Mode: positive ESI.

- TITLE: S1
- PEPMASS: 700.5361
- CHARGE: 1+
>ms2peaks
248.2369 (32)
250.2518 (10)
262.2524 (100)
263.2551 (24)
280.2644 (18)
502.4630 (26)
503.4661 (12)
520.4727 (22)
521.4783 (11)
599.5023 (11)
[M+H]+ of HexCer 33:2;O3, C39H73NO9. Estimated probability 0.94. RT = 9.7 min.
Peaks:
- 248.2369 = C17H30N+
- 250.2518 = C17H32N+
- 262.2524 = C18H32N+
- 280.2644 = C18H34NO+
- 502.4630 = C33H60NO2+
- 520.4727 = C33H62NO3+

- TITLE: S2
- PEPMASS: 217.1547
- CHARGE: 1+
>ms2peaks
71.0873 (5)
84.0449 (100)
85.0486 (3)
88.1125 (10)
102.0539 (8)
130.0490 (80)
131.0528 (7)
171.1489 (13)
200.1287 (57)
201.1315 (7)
Ion C10H21N2O3+, likely [M+H]+ of C10H20N2O3; structure open. Class: Carboxylic acids and derivatives. Estimated probability 0.94. RT = 1.5 min.
Peaks:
- 84.0449 = C4H6NO+
- 88.1125 = C5H14N+
- 102.0539 = C4H8NO2+
- 130.0490 = C5H8NO3+ (C5H13N lost)
- 171.1489 = C9H19N2O+ (CH2O2 lost)
- 200.1287 = C10H18NO3+ (NH3 lost)
Possible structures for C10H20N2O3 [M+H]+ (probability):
- 2-amino-5-oxo-5-(pentylamino)pentanoic acid, CCCCCNC(=O)CCC(N)C(=O)O 0.17
- CC(C)CCNC(=O)CCC(N)C(=O)O (in silico) 0.08
- 2-amino-5-(2-methylbutylamino)-5-oxopentanoic acid, CCC(C)CNC(=O)CCC(N)C(=O)O (in silico) 0.05
- something else 0.70

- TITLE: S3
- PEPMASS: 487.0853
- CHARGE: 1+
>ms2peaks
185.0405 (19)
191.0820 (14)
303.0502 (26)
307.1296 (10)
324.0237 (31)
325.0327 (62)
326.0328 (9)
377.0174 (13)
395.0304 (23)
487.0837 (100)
[M+Na]+ of C21H20O12: Hyperoside, O=c1c(OC2OC(CO)C(O)C(O)C2O)c(-c2ccc(O)c(O)c2)oc2cc(O)cc(O)c12, or an isomer much like it. Class: Flavonoids. Estimated probability 0.92. RT = 3.8 min.
Peaks:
- 303.0502 = C15H11O7+
- 324.0237 = C15H9NaO7+•
- 325.0327 = C15H10NaO7+
- 487.0837 = precursor
Possible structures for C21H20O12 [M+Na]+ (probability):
- Hyperoside, O=c1c(OC2OC(CO)C(O)C(O)C2O)c(-c2ccc(O)c(O)c2)oc2cc(O)cc(O)c12 0.40
- Spiraeoside, O=c1c(O)c(-c2ccc(OC3OC(CO)C(O)C(O)C3O)c(O)c2)oc2cc(O)cc(O)c12 0.04
- something else 0.56

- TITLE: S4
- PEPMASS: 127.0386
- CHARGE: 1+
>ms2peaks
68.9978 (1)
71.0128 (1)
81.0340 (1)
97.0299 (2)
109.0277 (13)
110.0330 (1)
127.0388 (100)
Ion formula C6H7O3+; adduct and structure open. Estimated probability 1.00. RT = 0.8 min.
Peaks:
- 68.9978 = C3HO2+ (C3H6O lost)
- 71.0128 = C3H3O2+ (C3H4O lost)
- 81.0340 = C5H5O+ (CH2O2 lost)
- 109.0277 = C6H5O2+ (H2O lost)
- 127.0388 = precursor

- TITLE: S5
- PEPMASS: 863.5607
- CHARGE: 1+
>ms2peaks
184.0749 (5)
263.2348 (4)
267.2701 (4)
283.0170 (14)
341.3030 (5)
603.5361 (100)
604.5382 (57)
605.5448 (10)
Ion C45H84O13P+, likely [M+H]+ of C45H83O13P; structure open. Class: Glycerophospholipids. Estimated probability 0.98. RT = 9.5 min.
Peaks:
- 341.3030 = C21H41O3+
- 603.5361 = C39H71O4+
- 604.5382 = C39H72O4+•

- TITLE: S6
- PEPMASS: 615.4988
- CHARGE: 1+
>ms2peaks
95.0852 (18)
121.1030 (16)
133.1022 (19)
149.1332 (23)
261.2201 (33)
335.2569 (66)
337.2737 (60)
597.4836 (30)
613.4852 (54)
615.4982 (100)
Ion C39H67O5+, likely [M+H]+ of C39H66O5; structure open. Class: Glycerolipids. Estimated probability 0.92. RT = 9.6 min.
Peaks:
- 95.0852 = C7H11+
- 149.1332 = C11H17+
- 261.2201 = C18H29O+
- 335.2569 = C21H35O3+
- 337.2737 = C21H37O3+
- 597.4836 = C39H65O4+ (H2O lost)
- 615.4982 = precursor

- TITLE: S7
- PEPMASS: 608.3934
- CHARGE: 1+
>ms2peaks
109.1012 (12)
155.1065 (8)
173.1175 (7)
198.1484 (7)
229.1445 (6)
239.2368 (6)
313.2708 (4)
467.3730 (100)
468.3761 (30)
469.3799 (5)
Ion formula C30H59NO9P+; adduct and structure open. Class: Glycerophospholipids. Estimated probability 1.00. RT = 8.0 min.
Peaks:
- 109.1012 = C8H13+
- 155.1065 = C9H15O2+
- 173.1175 = C9H17O3+
- 198.1484 = C11H20NO2+
- 229.1445 = C12H21O4+
- 239.2368 = C16H31O+
- 467.3730 = C28H51O5+

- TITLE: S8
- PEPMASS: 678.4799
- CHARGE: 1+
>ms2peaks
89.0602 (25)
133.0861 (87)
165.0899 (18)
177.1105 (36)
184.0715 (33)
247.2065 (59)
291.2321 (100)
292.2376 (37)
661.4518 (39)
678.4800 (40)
Ion C35H68NO11+; neutral C35H64O11, RDBE 4; structure open. RT = 7.6 min.
Peaks:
- 89.0602 = C4H9O2+
- 133.0861 = C6H13O3+
- 165.0899 = C10H13O2+
- 247.2065 = C17H27O+
- 291.2321 = C19H31O2+
- 661.4518 = C35H65O11+ (NH3 lost)
- 678.4800 = precursor

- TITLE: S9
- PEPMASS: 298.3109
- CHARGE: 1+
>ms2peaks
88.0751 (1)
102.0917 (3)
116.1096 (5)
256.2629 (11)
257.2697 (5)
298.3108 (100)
Ion C19H40NO+, likely [M+H]+ of C19H39NO; structure open. Estimated probability 0.91. RT = 9.3 min.
Peaks:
- 88.0751 = C4H10NO+
- 102.0917 = C5H12NO+
- 256.2629 = C16H34NO+ (C3H6 lost)
- 298.3108 = precursor
Possible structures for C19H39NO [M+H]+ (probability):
- Hexadecanoic acid propylamide, CCCCCCCCCCCCCCCC(=O)NCCC 0.44
- Palmitoylisopropylamide, CCCCCCCCCCCCCCCC(=O)NC(C)C 0.06
- something else 0.50

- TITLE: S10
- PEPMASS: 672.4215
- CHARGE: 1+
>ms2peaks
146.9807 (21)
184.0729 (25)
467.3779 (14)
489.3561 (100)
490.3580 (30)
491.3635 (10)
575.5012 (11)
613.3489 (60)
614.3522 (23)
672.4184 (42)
[M+Na]+ of PC 25:1;O, C33H64NO9P. Estimated probability 0.98. RT = 8.1 min.
Peaks:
- 146.9807 = C2H5NaO4P+
- 613.3489 = C30H55NaO9P+ (C3H9N lost)
- 672.4184 = precursor

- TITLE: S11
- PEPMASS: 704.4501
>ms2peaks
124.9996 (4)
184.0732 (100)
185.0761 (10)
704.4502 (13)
No confident match or formula. RT = 8.0 min

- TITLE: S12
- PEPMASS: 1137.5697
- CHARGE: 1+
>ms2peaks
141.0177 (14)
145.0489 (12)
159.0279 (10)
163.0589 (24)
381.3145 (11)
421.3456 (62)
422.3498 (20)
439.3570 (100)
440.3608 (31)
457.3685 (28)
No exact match. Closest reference: a known compound, CC1(C)CC2C3=CCC4C5(C)CCC(OC6OC(C(=O)O)C(O)C(O)C6OC6OC(CO)C(O)C(O)C6O)C(C)(CO)C5CCC4(C)C3(C)CCC2(C)C(OC2OCC(O)C(OC3OC(CO)C(O)C(O)C3O)C2O)C1O ([M+H]+ 1107.5582), shifted by +30.0106 (+CH2O). Likely C54H88O25, observed as [M+H]+. The link is tentative. RT = 4.3 min.
Peaks:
- 141.0177 = C6H5O4+
- 145.0489 = C6H9O4+
- 159.0279 = C6H7O5+
- 163.0589 = C6H11O5+
- 381.3145 = C27H41O+
- 421.3456 = C30H45O+
- 439.3570 = C30H47O2+
- 457.3685 = C30H49O3+

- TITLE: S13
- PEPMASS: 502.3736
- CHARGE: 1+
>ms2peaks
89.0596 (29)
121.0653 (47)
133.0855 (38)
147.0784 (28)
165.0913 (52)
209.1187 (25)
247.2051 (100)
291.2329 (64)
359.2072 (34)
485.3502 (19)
Ion formula C27H52NO7+; adduct and structure open. Class: Benzene and substituted derivatives. Estimated probability 1.00. RT = 7.7 min.
Peaks:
- 121.0653 = C8H9O+
- 165.0913 = C10H13O2+
- 209.1187 = C15H15N+•
- 247.2051 = C17H27O+
- 359.2072 = C18H31O7+

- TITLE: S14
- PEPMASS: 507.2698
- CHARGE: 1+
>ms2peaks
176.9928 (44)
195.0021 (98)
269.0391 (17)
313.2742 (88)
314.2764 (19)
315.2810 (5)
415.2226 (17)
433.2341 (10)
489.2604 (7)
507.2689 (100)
[M+Na]+ of LPG 16:0, C22H45O9P. Estimated probability 0.91. RT = 7.1 min.
Peaks:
- 176.9928 = C3H7NaO5P+
- 195.0021 = C3H9NaO6P+
- 313.2742 = C19H37O3+
- 489.2604 = C22H43NaO8P+ (H2O lost)
- 507.2689 = precursor

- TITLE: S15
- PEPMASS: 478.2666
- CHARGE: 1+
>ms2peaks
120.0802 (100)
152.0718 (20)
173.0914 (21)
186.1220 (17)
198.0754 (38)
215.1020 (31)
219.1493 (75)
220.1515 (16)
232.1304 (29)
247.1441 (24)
Ion C23H36N5O6+, likely [M+H]+ of C23H35N5O6; structure open. Class: Polypeptides. Estimated probability 0.95. RT = 3.5 min.
Peaks:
- 120.0802 = C8H10N+
- 173.0914 = C7H13N2O3+
- 198.0754 = C9H12NO4+
- 215.1020 = C9H15N2O4+
- 219.1493 = C13H19N2O+
- 247.1441 = C14H19N2O2+
Possible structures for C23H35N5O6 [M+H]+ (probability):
- CC(C)C(NC(=O)C(CC(N)=O)NC(=O)C(NC(=O)C(N)Cc1ccccc1)C(C)C)C(=O)O (in silico) 0.08
- CC(C)C(N)C(=O)NC(Cc1ccccc1)C(=O)NC(CC(N)=O)C(=O)NC(C(=O)O)C(C)C (in silico) 0.03
- something else 0.89

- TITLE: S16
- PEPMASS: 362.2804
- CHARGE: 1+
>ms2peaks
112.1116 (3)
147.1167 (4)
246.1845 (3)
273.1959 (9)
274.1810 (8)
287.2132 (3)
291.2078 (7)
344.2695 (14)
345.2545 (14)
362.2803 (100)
Best ion formula, uncertain: C21H36N3O2+. Estimated probability 0.90. RT = 4.4 min.
Peaks:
- 112.1116 = C7H14N+
- 147.1167 = C11H15+
- 246.1845 = C16H24NO+
- 273.1959 = C17H25N2O+ (C4H11NO lost)
- 274.1810 = C17H24NO2+ (C4H12N2 lost)
- 287.2132 = C18H27N2O+ (C3H9NO lost)
- 291.2078 = C17H27N2O2+ (C4H9N lost)
- 344.2695 = C21H34N3O+ (H2O lost)
- 345.2545 = C21H33N2O2+ (NH3 lost)
- 362.2803 = precursor

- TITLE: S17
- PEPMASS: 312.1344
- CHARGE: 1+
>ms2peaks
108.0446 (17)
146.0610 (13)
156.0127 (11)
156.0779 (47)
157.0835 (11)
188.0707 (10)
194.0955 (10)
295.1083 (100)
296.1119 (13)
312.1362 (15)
Ion formula C17H18N3O3+; adduct and structure open. Estimated probability 0.99. RT = 4.5 min.
Peaks:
- 108.0446 = C6H6NO+
- 188.0707 = C11H10NO2+
- 194.0955 = C14H12N+
- 295.1083 = C17H15N2O3+ (NH3 lost)
- 312.1362 = precursor

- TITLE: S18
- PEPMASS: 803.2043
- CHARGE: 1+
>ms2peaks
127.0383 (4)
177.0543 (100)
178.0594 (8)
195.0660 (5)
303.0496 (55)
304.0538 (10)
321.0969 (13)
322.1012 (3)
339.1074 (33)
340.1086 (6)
Ion formula C37H39O20+; adduct and structure open. Class: Flavonoids. Estimated probability 0.99. RT = 4.0 min.
Peaks:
- 177.0543 = C10H9O3+
- 195.0660 = C10H11O4+
- 303.0496 = C15H11O7+
- 321.0969 = C16H17O7+
- 339.1074 = C16H19O8+

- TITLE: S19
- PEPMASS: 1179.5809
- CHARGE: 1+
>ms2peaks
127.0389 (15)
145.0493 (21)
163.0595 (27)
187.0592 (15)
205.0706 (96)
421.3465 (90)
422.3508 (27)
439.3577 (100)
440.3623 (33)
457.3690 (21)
Ion C56H91O26+, likely [M+H]+ of C56H90O26; structure open. Estimated probability 0.94. RT = 4.6 min.
Peaks:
- 127.0389 = C6H7O3+
- 145.0493 = C6H9O4+
- 163.0595 = C6H11O5+
- 187.0592 = C8H11O5+
- 205.0706 = C8H13O6+
- 421.3465 = C30H45O+
- 439.3577 = C30H47O2+
- 457.3690 = C30H49O3+

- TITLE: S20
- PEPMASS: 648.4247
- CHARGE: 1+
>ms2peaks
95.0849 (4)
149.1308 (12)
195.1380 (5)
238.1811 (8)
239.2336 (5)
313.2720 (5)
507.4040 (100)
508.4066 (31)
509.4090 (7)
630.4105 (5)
Ion formula C33H63NO9P+; adduct and structure open. Class: Glycerophospholipids. Estimated probability 0.98. RT = 8.4 min.
Peaks:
- 195.1380 = C12H19O2+
- 238.1811 = C14H24NO2+
- 313.2720 = C19H37O3+
- 507.4040 = C31H55O5+
- 630.4105 = C33H61NO8P+ (H2O lost)

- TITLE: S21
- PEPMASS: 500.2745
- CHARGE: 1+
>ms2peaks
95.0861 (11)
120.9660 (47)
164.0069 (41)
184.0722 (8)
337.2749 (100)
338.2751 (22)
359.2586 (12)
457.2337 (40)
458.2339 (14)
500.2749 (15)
Ion formula C23H44NNaO7P+; adduct and structure open. Class: Glycerophospholipids. Estimated probability 1.00. RT = 6.7 min.
Peaks:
- 95.0861 = C7H11+
- 337.2749 = C21H37O3+
- 457.2337 = C21H39NaO7P+ (C2H5N lost)
- 500.2749 = precursor

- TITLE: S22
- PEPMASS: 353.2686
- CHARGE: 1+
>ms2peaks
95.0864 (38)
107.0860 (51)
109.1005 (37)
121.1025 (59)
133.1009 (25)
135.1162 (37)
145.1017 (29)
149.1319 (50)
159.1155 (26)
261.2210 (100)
Ion C21H37O4+, likely [M+H]+ of C21H36O4; structure open. Estimated probability 0.93. RT = 6.4 min.
Peaks:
- 95.0864 = C7H11+
- 107.0860 = C8H11+
- 109.1005 = C8H13+
- 133.1009 = C10H13+
- 135.1162 = C10H15+
- 145.1017 = C11H13+
- 149.1319 = C11H17+
- 261.2210 = C18H29O+ (C3H8O3 lost)

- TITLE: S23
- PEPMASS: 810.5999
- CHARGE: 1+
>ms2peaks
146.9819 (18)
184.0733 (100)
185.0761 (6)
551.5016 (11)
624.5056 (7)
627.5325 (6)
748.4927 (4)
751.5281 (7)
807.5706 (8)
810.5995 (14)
[M+H]+ of PC 38:4, C46H84NO8P. Estimated probability 0.95. RT = 9.1 min.
Peaks:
- 184.0733 = C5H15NO4P+
- 551.5016 = C35H67O4+
- 627.5325 = C41H71O4+
- 751.5281 = C43H76O8P+ (C3H9N lost)
- 810.5995 = precursor

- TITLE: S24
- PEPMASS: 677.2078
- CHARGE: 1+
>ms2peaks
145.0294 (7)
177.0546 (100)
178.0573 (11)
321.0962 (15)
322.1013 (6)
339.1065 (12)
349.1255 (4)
[M+H-H2O]+ of C32H38O17: helonioside A, COc1cc(C=CC(=O)OCC2OC(CO)(OC3OC(CO)C(O)C(O)C3O)C(OC(=O)C=Cc3ccc(O)c(OC)c3)C2O)ccc1O, or an isomer much like it. Class: Cinnamic acids and derivatives. Estimated probability 0.94. RT = 4.2 min.
Peaks:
- 177.0546 = C10H9O3+
- 321.0962 = C16H17O7+
- 339.1065 = C16H19O8+

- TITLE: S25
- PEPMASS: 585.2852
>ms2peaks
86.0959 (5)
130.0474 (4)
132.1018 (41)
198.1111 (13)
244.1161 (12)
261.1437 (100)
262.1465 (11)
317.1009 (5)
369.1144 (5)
Unassigned. RT = 1.2 min

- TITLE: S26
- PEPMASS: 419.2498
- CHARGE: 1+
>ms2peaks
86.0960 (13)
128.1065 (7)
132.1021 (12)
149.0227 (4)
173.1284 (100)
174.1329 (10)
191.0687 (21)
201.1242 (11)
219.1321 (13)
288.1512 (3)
Ion C18H35N4O7+, likely [M+H]+ of C18H34N4O7; structure open. Class: Polypeptides. Estimated probability 0.94. RT = 3.6 min.
Peaks:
- 86.0960 = C5H12N+
- 128.1065 = C7H14NO+
- 132.1021 = C6H14NO2+
- 173.1284 = C8H17N2O2+
- 191.0687 = C9H9N3O2+•
- 201.1242 = C9H17N2O3+
Possible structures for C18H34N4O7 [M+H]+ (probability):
- CC(C)CC(NC(=O)C(CO)NC(=O)C(CC(C)C)NC(=O)C(N)CO)C(=O)O (in silico) 0.04
- CCC(C)C(NC(=O)C(N)CO)C(=O)NC(CO)C(=O)NC(CC(C)C)C(=O)O (in silico) 0.03
- CCC(C)C(NC(=O)C(CO)NC(=O)C(NC(=O)C(N)CO)C(C)CC)C(=O)O (in silico) 0.03
- something else 0.90

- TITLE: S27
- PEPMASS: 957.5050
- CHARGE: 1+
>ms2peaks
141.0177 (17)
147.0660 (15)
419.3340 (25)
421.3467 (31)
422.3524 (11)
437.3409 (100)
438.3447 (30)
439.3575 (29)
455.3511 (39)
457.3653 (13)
Ion formula C48H77O19+; adduct and structure open. Estimated probability 0.96. RT = 5.2 min.
Peaks:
- 141.0177 = C6H5O4+
- 147.0660 = C6H11O4+
- 419.3340 = C23H47O6+
- 421.3467 = C30H45O+
- 437.3409 = C30H45O2+
- 439.3575 = C30H47O2+
- 455.3511 = C30H47O3+
- 457.3653 = C30H49O3+

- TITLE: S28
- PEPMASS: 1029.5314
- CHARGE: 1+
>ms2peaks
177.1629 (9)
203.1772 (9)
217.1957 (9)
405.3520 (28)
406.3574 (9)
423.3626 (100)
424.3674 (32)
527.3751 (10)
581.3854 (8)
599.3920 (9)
[M+H]+ of C51H80O21: Pisumsaponin I, CC1OC(OC2C(OC3C(OC4CCC5(C)C(CCC6(C)C5CC=C5C7CC(C)(C)CC(OC(=O)CC(=O)O)C7(C)CCC56C)C4(C)CO)OC(C(=O)O)C(O)C3O)OC(CO)C(O)C2O)C(O)C(O)C1O, or an isomer much like it. Class: Prenol lipids. Estimated probability 0.90. RT = 5.6 min.
Peaks:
- 177.1629 = C13H21+
- 217.1957 = C16H25+
- 405.3520 = C30H45+
- 423.3626 = C30H47O+
- 599.3920 = C36H55O7+
Possible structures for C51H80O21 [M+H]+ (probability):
- 3-(4'O-Malonyl)Rha(1-2)Gal(1-2)GluA-Soyasaponenol B( NMR), CC1OC(OC2C(OC3C(OC4CCC5(C)C(CCC6(C)C5CC=C5C7CC(C)(C)CC(O)C7(C)CCC56C)C4(C)CO)OC(C(=O)O)C(O)C3O)OC(CO)C(O)C2O)C(O)C(O)C1OC(=O)CC(=O)O 0.30
- Pisumsaponin I, CC1OC(OC2C(OC3C(OC4CCC5(C)C(CCC6(C)C5CC=C5C7CC(C)(C)CC(OC(=O)CC(=O)O)C7(C)CCC56C)C4(C)CO)OC(C(=O)O)C(O)C3O)OC(CO)C(O)C2O)C(O)C(O)C1O 0.15
- something else 0.55

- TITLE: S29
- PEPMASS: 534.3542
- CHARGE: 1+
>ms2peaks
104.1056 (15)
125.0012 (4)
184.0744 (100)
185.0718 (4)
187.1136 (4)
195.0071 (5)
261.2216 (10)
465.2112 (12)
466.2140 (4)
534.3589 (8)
Level 3: LPC 19:2 | C27H52NO7P | [M+H]+. RT = 6.9 min.
Peaks:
- 184.0744 = C12H10NO+
- 261.2216 = C18H29O+
- 534.3589 = precursor

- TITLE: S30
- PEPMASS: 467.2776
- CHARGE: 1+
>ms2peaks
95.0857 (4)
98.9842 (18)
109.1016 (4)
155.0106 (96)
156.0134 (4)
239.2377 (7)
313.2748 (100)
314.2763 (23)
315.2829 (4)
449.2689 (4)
Ion formula C22H44O8P+; adduct and structure open. Class: Glycerophospholipids. Estimated probability 0.95. RT = 7.1 min.
Peaks:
- 98.9842 = H4O4P+
- 109.1016 = C8H13+
- 155.0106 = C3H8O5P+
- 239.2377 = C16H31O+
- 313.2748 = C19H37O3+

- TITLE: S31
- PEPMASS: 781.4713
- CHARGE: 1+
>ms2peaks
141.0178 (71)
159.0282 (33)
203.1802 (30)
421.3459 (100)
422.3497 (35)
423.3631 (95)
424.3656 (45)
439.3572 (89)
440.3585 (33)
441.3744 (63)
Ion C42H69O13+, likely [M+H]+ of C42H68O13; structure open. Class: Prenol lipids. Estimated probability 0.91. RT = 5.7 min.
Peaks:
- 141.0178 = C6H5O4+
- 159.0282 = C6H7O5+
- 203.1802 = C15H23+
- 421.3459 = C30H45O+
- 423.3631 = C30H47O+
- 439.3572 = C30H47O2+
- 441.3744 = C30H49O2+

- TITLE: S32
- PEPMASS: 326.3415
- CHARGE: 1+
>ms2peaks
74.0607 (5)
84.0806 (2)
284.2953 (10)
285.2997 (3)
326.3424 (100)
Ion formula C21H44NO+; adduct and structure open. Estimated probability 0.98. RT = 9.8 min.
Peaks:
- 74.0607 = C3H8NO+
- 84.0806 = C5H10N+
- 284.2953 = C18H38NO+ (C3H6 lost)
- 326.3424 = precursor
Possible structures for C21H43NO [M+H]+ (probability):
- N-propan-2-yloctadecanamide, CCCCCCCCCCCCCCCCCC(=O)NC(C)C 0.12
- 16-methyl-N-propan-2-ylheptadecanamide, CC(C)CCCCCCCCCCCCCCC(=O)NC(C)C 0.07
- something else 0.81

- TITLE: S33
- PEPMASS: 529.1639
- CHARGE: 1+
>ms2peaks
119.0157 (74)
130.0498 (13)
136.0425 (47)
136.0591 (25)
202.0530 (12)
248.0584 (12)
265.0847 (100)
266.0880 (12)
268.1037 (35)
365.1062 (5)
Ion formula C18H33N4O10S2+; adduct and structure open. Class: Carboxylic acids and derivatives. Estimated probability 0.99. RT = 0.4 min.
Peaks:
- 119.0157 = C4H7O2S+
- 130.0498 = C5H8NO3+
- 136.0425 = C4H10NO2S+
- 202.0530 = C8H12NO3S+
- 248.0584 = C9H14NO5S+

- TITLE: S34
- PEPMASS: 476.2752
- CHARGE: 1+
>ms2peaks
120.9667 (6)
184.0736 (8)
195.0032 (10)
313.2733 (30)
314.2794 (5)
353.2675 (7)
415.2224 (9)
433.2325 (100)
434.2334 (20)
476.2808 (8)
[M+Na]+ of LPE 16:0, C21H44NO7P; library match, given at the level the spectrum supports. (lysophosphatidylethanolamine). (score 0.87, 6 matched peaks). RT = 7.0 min.
Peaks:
- 195.0032 = C3H9NaO6P+
- 313.2733 = C19H37O3+
- 353.2675 = C19H38NaO4+
- 415.2224 = C19H37NaO6P+ (C2H7NO lost)
- 433.2325 = C19H39NaO7P+ (C2H5N lost)

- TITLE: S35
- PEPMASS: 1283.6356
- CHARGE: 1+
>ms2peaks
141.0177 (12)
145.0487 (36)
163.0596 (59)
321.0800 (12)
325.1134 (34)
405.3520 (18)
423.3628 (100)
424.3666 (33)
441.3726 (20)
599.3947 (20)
Ion formula C60H99O29+; adduct and structure open. Class: Prenol lipids. Estimated probability 0.99. RT = 4.6 min.
Peaks:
- 141.0177 = C6H5O4+
- 145.0487 = C6H9O4+
- 163.0596 = C6H11O5+
- 321.0800 = C12H17O10+
- 325.1134 = C12H21O10+
- 405.3520 = C30H45+
- 423.3628 = C30H47O+
- 441.3726 = C30H49O2+

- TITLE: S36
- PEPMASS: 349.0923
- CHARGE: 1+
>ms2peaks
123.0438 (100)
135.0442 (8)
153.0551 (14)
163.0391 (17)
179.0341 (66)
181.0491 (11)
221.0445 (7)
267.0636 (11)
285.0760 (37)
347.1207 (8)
Ion C17H17O8+, likely [M+H]+ of C17H16O8; structure open. Class: Flavonoids. Estimated probability 0.98. RT = 3.2 min.
Peaks:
- 123.0438 = C7H7O2+
- 135.0442 = C8H7O2+
- 153.0551 = C8H9O3+
- 163.0391 = C9H7O3+
- 179.0341 = C9H7O4+
- 181.0491 = C9H9O4+
- 221.0445 = C11H9O5+
- 267.0636 = C16H11O4+ (CH6O4 lost)
- 285.0760 = C16H13O5+ (CH2O2 + H2O lost)
Possible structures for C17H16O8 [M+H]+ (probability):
- Dryopteric acid, O=C(O)CC1c2c(O)cc(O)cc2OC(c2ccc(O)c(O)c2)C1O 0.27
- something else 0.73

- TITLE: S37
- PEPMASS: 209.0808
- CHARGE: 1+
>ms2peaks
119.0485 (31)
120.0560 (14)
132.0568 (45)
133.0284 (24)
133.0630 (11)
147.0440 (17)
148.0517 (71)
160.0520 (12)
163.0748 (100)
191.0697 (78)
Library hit: 3,4-Dimethoxycinnamic acid; C11H12O4; [M+H]+; COc1ccc(C=CC(=O)O)cc1OC. Class: Phenylpropanoids and polyketides > Cinnamic acids and derivatives. RT = 4.3 min.
Peaks:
- 119.0485 = C8H7O+ (C3H6O3 lost)
- 120.0560 = C8H8O+•
- 132.0568 = C9H8O+•
- 133.0284 = C8H5O2+ (C3H8O2 lost)
- 147.0440 = C9H7O2+ coumaroyl acylium
- 148.0517 = C9H8O2+•
- 160.0520 = C10H8O2+•
- 163.0748 = C10H11O2+ (CH2O2 lost)
- 191.0697 = C11H11O3+ (H2O lost)

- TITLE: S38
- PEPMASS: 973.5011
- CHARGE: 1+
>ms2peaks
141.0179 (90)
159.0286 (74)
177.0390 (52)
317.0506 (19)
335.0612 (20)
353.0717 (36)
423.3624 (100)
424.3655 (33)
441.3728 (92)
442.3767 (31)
Ion C48H77O20+, likely [M+H]+ of C48H76O20; structure open. Estimated probability 0.99. RT = 5.6 min.
Peaks:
- 141.0179 = C6H5O4+
- 159.0286 = C6H7O5+
- 177.0390 = C6H9O6+
- 317.0506 = C12H13O10+
- 335.0612 = C12H15O11+
- 353.0717 = C12H17O12+
- 423.3624 = C30H47O+
- 441.3728 = C30H49O2+

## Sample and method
Source given for the study: food metagenome
MS platform: maXis
Setting: solid material, frozen
Material: Peas_cowpeas_field_peas_or_blackeye_peas_not_dried_cooked_NS_as_to_form_NS_as_to_fat_added_in_cooking
Food category: food_source_plant
Extract: ethanol-water (19:1)
Method: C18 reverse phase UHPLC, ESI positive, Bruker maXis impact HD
Project: GFOP - Food - Beverage - Data set 1
